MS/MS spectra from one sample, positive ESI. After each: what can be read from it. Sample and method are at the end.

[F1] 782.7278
Large (>33%): 509.460 [C32H61O4+], 537.491 [C34H65O4+], 523.475 [C33H63O4+]. Medium (8-33%): 495.444 [C31H59O4+], 95.086 [C7H11+], 239.239 [C16H31O+], 109.102 [C8H13+], 211.207 [C14H27O+], 565.523 [C36H69O4+], 551.506 [C35H67O4+], 123.118 [C9H15+], 225.223 [C15H29O+]. Small (<8%): 97.102 [C7H13+], 146.983, 137.133 [C10H17+], 481.428 [C30H57O4+], 111.118 [C8H15+], 599.503, 125.133, 313.277, 577.519, 183.176, 197.192.
-> triacylglycerol; TG 45:0; C48H92O6; [M+NH4]+. Retention time: 1656 s.

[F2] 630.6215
Large (>33%): 262.255 [C18H32N+]. Medium (8-33%): 280.265 [C18H34NO+], 264.270 [C18H34N+], 250.255 [C17H32N+]. Small (<8%): 282.281, 368.391.
-> Ion formula C42H80NO2+; adduct and structure open. Estimated probability 1.00. Retention time: 1486 s.

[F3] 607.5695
Large (>33%): 607.571 [C39H75O4+ precursor]. Medium (8-33%): 95.086 [C7H11+], 109.102 [C8H13+], 97.102 [C7H13+], 267.270 [C18H35O+], 123.118 [C9H15+], 111.118 [C8H15+]. Small (<8%): 137.134 [C10H17+], 249.260 [C18H33+], 151.149 [C11H19+], 125.133 [C9H17+], 165.165 [C12H21+], 99.118 [C7H15+], 193.197, 113.133, 179.180, 99.081, 207.212.
-> Ion formula C39H75O4+; adduct and structure open. Likely class: Glycerolipids. Estimated probability 1.00. Retention time: 1513 s.

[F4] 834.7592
Large (>33%): 549.492 [C35H65O4+], 535.476 [C34H63O4+], 563.508 [C36H67O4+], 561.492 [C36H65O4+], 589.523 [C38H69O4+], 575.507 [C37H67O4+]. Medium (8-33%): 95.086 [C7H11+], 109.102 [C8H13+], 135.118 [C10H15+], 251.239 [C17H31O+], 121.102 [C9H13+], 97.102 [C7H13+], 265.255 [C18H33O+], 123.118 [C9H15+], 237.223 [C16H29O+], 111.118 [C8H15+], 211.207 [C14H27O+], 137.134 [C10H17+], 149.134 [C11H17+], 521.460 [C33H61O4+]. Small (<8%): 239.239 [C16H31O+], 219.212 [C16H27+], 233.228 [C17H29+], 547.476 [C35H63O4+], 577.523 [C37H69O4+], 151.149 [C11H19+], 247.244 [C18H31+], 225.223 [C15H29O+], 537.491 [C34H65O4+], 107.086 [C8H11+], 603.540 [C39H71O4+], 163.149 [C12H19+], 93.071, 339.292, 325.277, 311.260.
-> triacylglycerol; TG 49:2; C52H96O6; [M+NH4]+. Sum composition; the individual chains are not resolved. Retention time: 1654 s.

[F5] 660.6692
Large (>33%): 264.270 [C18H34N+]. Medium (8-33%): 292.302 [C20H38N+], 282.281 [C18H36NO+], 252.270 [C17H34N+]. Small (<8%): 310.313 [C20H40NO+], 396.421, 280.301.
-> Cer 18:1;O2/26:0, C44H87NO3, [M+H-H2O]+; ceramide by its class-specific fragments. Retention time: 1573 s.

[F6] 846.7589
Large (>33%): 575.507 [C37H67O4+], 547.475 [C35H63O4+]. Medium (8-33%): 237.223 [C16H29O+], 95.086 [C7H11+], 265.254 [C18H33O+], 135.118 [C10H15+], 121.102 [C9H13+], 109.102 [C8H13+], 97.102 [C7H13+], 123.118 [C9H15+]. Small (<8%): 603.538 [C39H71O4+], 549.491 [C35H65O4+], 149.133 [C11H17+], 601.522 [C39H69O4+], 219.212 [C16H27+], 111.117 [C8H15+], 577.522 [C37H69O4+], 137.133 [C10H17+], 311.260 [C19H35O3+], 339.291 [C21H39O3+], 573.491 [C37H65O4+], 247.243, 107.086, 163.149, 93.070, 151.149.
-> Level 3: TG 50:3 | C53H96O6 | [M+NH4]+. Sum composition; the individual chains are not resolved. Retention time: 1639 s.

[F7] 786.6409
Large (>33%): 395.333 [C28H43O+], 420.327, 768.627. Medium (8-33%): 364.265, 448.349, 367.339 [C27H43+], 474.380, 423.385 [C27H51O3+], 294.318 [C20H40N+]. Small (<8%): 184.042, 390.343, 339.293, 645.609.
-> Ion formula C45H89NO7P+; adduct and structure open. Estimated probability 0.95. Retention time: 1496 s.

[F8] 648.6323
Large (>33%): 262.255 [C18H32N+]. Medium (8-33%): 280.266 [C18H34NO+], 648.628 [C42H82NO3+ precursor], 250.254 [C17H32N+], 264.269. Small (<8%): 630.623 [C42H80NO2+ (loss of H2O)], 116.062, 420.942, 348.423, 581.153, 453.166, 387.317, 335.311, 548.668, 330.958, 352.801, 144.149.
-> C42H82NO3+; most likely C42H81NO3 as [M+H]+. No structure assigned. Estimated probability 0.97. Retention time: 1487 s.

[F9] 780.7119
Large (>33%): 535.475 [C34H63O4+], 507.444 [C32H59O4+], 495.444 [C31H59O4+], 563.507 [C36H67O4+], 509.460 [C32H61O4+], 481.428 [C30H57O4+], 521.460 [C33H61O4+], 95.086 [C7H11+]. Medium (8-33%): 109.102 [C8H13+], 549.492 [C35H65O4+], 577.522 [C37H69O4+], 211.207 [C14H27O+], 97.102 [C7H13+], 123.118 [C9H15+], 183.175 [C12H23O+], 121.102 [C9H13+], 251.239 [C17H31O+], 111.118 [C8H15+], 137.133 [C10H17+], 239.238 [C16H31O+], 225.222 [C15H29O+], 135.118 [C10H15+]. Small (<8%): 493.427 [C31H57O4+], 237.222 [C16H29O+], 523.470, 265.255 [C18H33O+], 537.493, 467.412 [C29H55O4+], 313.275 [C19H37O3+], 285.245 [C17H33O3+], 149.133, 219.212, 591.539, 125.133, 151.149, 169.159.
-> triacylglycerol; TG 45:1; C48H90O6; [M+NH4]+. Retention time: 1623 s.

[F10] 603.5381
Large (>33%): 603.538 [C39H71O4+ precursor], 95.086 [C7H11+], 265.254 [C18H33O+]. Medium (8-33%): 109.102 [C8H13+], 97.102 [C7H13+], 135.118 [C10H15+], 121.102 [C9H13+], 111.117 [C8H15+], 247.244 [C18H31+], 149.133 [C11H17+], 123.118 [C9H15+], 107.086 [C8H11+], 93.070 [C7H9+]. Small (<8%): 252.270, 163.149 [C12H19+], 151.149 [C11H19+], 137.133 [C10H17+], 165.165 [C12H21+], 153.128 [C10H17O+], 253.273, 177.165 [C13H21+], 111.081 [C7H11O+], 125.133 [C9H17+], 113.097 [C7H13O+], 97.065 [C6H9O+], 167.144 [C11H19O+], 127.113 [C8H15O+], 191.180 [C14H23+], 139.112 [C9H15O+], 205.196, 99.081, 179.180, 125.097, 96.089, 321.280.
-> Ion formula C39H71O4+; adduct and structure open. Estimated probability 1.00. Retention time: 1532 s.

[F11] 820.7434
Large (>33%): 549.491 [C35H65O4+], 547.476 [C35H63O4+], 575.507 [C37H67O4+], 523.475 [C33H63O4+], 521.460 [C33H61O4+]. Medium (8-33%): 95.086 [C7H11+], 109.102 [C8H13+], 237.223 [C16H29O+], 121.102 [C9H13+], 577.523 [C37H69O4+], 123.118 [C9H15+], 135.118 [C10H15+], 239.239 [C16H31O+], 211.207 [C14H27O+], 97.102 [C7H13+], 219.212 [C16H27+], 268.302 [C18H38N+]. Small (<8%): 313.276 [C19H37O3+], 137.133 [C10H17+], 265.254 [C18H33O+], 149.134 [C11H17+], 111.118 [C8H15+], 285.244 [C17H33O3+], 311.261 [C19H35O3+], 263.238 [C18H31O+], 339.291 [C21H39O3+], 111.081, 269.305, 603.539, 163.150, 93.070, 107.086, 151.149, 519.443, 247.243.
-> Level 3: TG 48:2 | C51H94O6 | [M+NH4]+. Retention time: 1645 s.

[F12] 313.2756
Large (>33%): 313.276 [C19H37O3+ precursor]. Medium (8-33%): 95.086 [C7H11+], 257.249 [C16H33O2+ (loss of C3H4O)], 109.102 [C8H13+]. Small (<8%): 97.102 [C7H13+], 239.238 [C16H31O+ (loss of C3H6O2)], 123.118 [C9H15+ (loss of C10H22O3)], 103.076 [C5H11O2+], 137.134 [C10H17+ (loss of C9H20O3)], 111.117 [C8H15+], 117.092 [C6H13O2+ (loss of C13H24O)], 221.228 [C16H29+ (loss of C3H8O3)], 294.317, 151.149 [C11H19+ (loss of C8H18O3)], 99.117 [C7H15+], 125.133 [C9H17+ (loss of C10H20O3)], 145.123 [C8H17O2+ (loss of C11H20O)], 159.139 [C9H19O2+ (loss of C10H18O)], 101.060, 167.145, 165.165, 121.102, 99.081, 102.092, 125.097, 153.128, 268.267, 139.113, 131.108, 173.155.
-> Ion formula C19H37O3+; adduct and structure open. Estimated probability 1.00. Retention time: 1520 s.

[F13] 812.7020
Large (>33%): 207.999, 264.270 [C18H34N+], 184.074, 164.010. Medium (8-33%): 649.616 [C42H81O4+ (loss of C6H13NO4)], 671.599, 120.967, 146.982, 605.550, 282.281 [C18H36NO+], 753.575, 627.544. Small (<8%): 632.650, 145.999, 109.102 [C8H13+], 92.035 [C2H6NO3+], 469.808, 340.366, 283.042, 192.991, 188.805, 174.788, 653.121, 212.189, 252.271 [C17H34N+], 349.790, 796.457, 324.000, 223.143, 345.387, 98.916, 202.966, 115.092, 621.649, 110.022.
-> Fragments are those of a hexosylceramide. Mass fits HexCer 18:1;O2/24:0, C48H93NO8, as [M+H]+. Retention time: 1484 s.

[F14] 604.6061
Large (>33%): 264.271 [C18H34N+], 265.274. Medium (8-33%): 282.281 [C18H36NO+], 252.270 [C17H34N+]. Small (<8%): 283.284, 253.274, 340.360, 236.239, 604.610 [C40H78NO2+ precursor], 586.596.
-> Lipid: Cer 18:1;O2/22:0 (C40H79NO3, [M+H-H2O]+). Double-bond positions are not determined. Retention time: 1480 s.

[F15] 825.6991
Large (>33%): 825.699 [C51H94NaO6+ precursor]. Medium (8-33%): 549.491 [C35H65O4+], 571.473 [C35H64NaO4+], 521.460 [C33H61O4+], 543.442 [C33H60NaO4+]. Small (<8%): 597.489 [C37H66NaO4+], 569.457 [C35H62NaO4+], 575.507 [C37H67O4+], 547.476 [C35H63O4+], 550.494, 572.476, 522.463, 544.445, 599.505 [C37H68NaO4+], 598.492, 95.088, 237.223 [C16H29O+], 625.522 [C39H70NaO4+], 577.522, 576.510, 603.538, 265.254 [C18H33O+], 548.479, 570.461, 109.104, 135.120, 121.104, 97.104, 211.207 [C14H27O+], 123.120, 239.239, 219.212 [C16H27+].
-> C51H94NaO6+; most likely C51H94O6 as [M+Na]+. No structure assigned. Estimated probability 0.98. Retention time: 1640 s.

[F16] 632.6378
Large (>33%): 264.270 [C18H34N+]. Medium (8-33%): 282.281 [C18H36NO+], 252.270 [C17H34N+]. Small (<8%): 368.391.
-> Level 3: Cer 18:1;O2/24:0 | C42H83NO3 | [M+H-H2O]+. Double-bond positions are not determined. Retention time: 1534 s.

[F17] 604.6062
Large (>33%): 264.270 [C18H34N+]. Medium (8-33%): 282.281 [C18H36NO+], 252.271 [C17H34N+]. Small (<8%): 236.239 [C16H30N+], 340.360.
-> Level 3: Cer 18:1;O2/22:0 | C40H79NO3 | [M+H-H2O]+. Retention time: 1482 s.

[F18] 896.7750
Large (>33%): 551.507 [C35H67O4+], 623.511. Medium (8-33%): 311.238 [C22H31O+], 95.086 [C7H11+], 313.277 [C19H37O3+], 239.237, 97.102 [C7H13+], 794.100, 109.102 [C8H13+], 433.092, 293.227, 879.763, 662.141, 201.164 [C15H21+], 669.653, 818.054, 398.028, 836.062, 261.742, 257.070, 402.373, 91.054 [C7H7+], 98.907, 114.968, 93.083, 331.842, 518.460 [C33H60NO3+], 448.016, 347.007, 210.781, 297.034. Small (<8%): 105.070 [C8H9+].
-> [M+NH4]+ of TG 54:6, C57H98O6 (rule-based lipid annotation). Retention time: 1651 s.

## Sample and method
Sample origin: Homo sapiens
Acquired on: LTQ Orbitrap Velos
Preparation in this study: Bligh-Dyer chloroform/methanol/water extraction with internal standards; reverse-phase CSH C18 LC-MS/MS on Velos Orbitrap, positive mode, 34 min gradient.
Time: 48 h
Strain: HEK293T
Material: cells
Treatment: viral protein NSP7 plasmid
Project: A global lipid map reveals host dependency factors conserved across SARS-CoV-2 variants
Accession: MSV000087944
